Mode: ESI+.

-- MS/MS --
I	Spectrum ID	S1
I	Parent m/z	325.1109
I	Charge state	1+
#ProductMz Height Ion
81.034 9 C5H5O+
85.027 94 C4H5O2+
87.007 18 C3H3O3+
97.026 22
99.041 11
105.017 90 C3H5O4+
109.025 18
127.037 95
129.020 8
145.048 100 C6H9O4+ (loss of C6H12O6)
147.032 14
159.027 33
163.058 14
167.072 9
185.081 8 C9H13O4+ (loss of C3H8O6)
189.016 7
189.039 15 C7H9O6+ (loss of C5H12O4)
213.040 8 C9H9O6+ (loss of C3H12O4)
231.050 55 C9H11O7+ (loss of C3H10O3)
249.059 40 C9H13O8+ (loss of C3H8O2)
289.090 13 C12H17O8+ (loss of 2 H2O)
307.100 10 C12H19O9+ (loss of H2O)
Interpretation: Composition C12H21O10+; not identified further. RT 64 s.

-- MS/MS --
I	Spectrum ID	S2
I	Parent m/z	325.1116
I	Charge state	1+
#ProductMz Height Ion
85.027 40
97.023 14
99.042 21
101.026 11
116.075 12
127.038 86 C6H7O3+ (loss of C6H14O7)
144.101 10
145.050 64 C6H9O4+ (loss of C6H12O6)
146.054 8
157.047 8
160.092 9
163.060 100 C6H11O5+ (loss of C6H10O5)
193.052 8
200.041 9
258.049 55
259.083 9 C11H15O7+ (loss of CH6O3)
271.082 11 C12H15O7+ (loss of 3 H2O)
289.091 11 C12H17O8+ (loss of 2 H2O)
323.076 11
323.120 20
323.143 18
325.110 9 precursor
Interpretation: Composition C12H21O10+; not identified further. RT 18 s.

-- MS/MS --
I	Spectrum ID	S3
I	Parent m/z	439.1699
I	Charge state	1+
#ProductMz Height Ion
109.028 3 C6H5O2+
112.075 7 C6H10NO+
127.037 4
140.070 12 C7H10NO2+
145.051 3
148.075 16 C9H10NO+
158.080 3 C7H12NO3+
159.028 3 C6H7O5+
160.075 65 C10H10NO+
161.078 8
188.070 3 C11H10NO2+
191.116 12
202.085 10 C12H12NO2+
205.092 3
245.035 4
284.111 6 C13H18NO6+ (loss of C7H9NO3)
302.121 4 C13H20NO7+ (loss of C7H7NO2)
364.138 4 C18H22NO7+ (loss of C2H5NO2)
391.052 3
395.177 4
396.130 4 C18H22NO9+ (loss of C2H5N)
439.170 100
Interpretation: C20H27N2O9+; most likely C20H26N2O9 as [M+H]+. No structure assigned. RT 78 s.
Structure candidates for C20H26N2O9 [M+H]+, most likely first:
CNCCc1c[nH]c2ccc(OC3OC(COC(=O)CC(=O)O)C(O)C(O)C3O)cc12 (in silico) 18%
none of these 82%

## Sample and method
Species: Citrus sinensis
Mass spectrometer: maXis 4G
Study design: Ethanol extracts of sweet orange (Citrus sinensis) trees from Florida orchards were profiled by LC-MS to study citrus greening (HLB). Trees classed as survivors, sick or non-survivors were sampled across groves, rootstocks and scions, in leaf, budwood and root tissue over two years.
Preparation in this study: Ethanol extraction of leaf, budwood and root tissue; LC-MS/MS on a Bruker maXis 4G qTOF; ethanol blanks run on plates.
Genotype: rootstock Sour Orange
Health: Survivor
Strain: Parson Brown scion
Setting: orchard grove
Extract: ethanol
Disease rating: 2
Material: Leaf
Title: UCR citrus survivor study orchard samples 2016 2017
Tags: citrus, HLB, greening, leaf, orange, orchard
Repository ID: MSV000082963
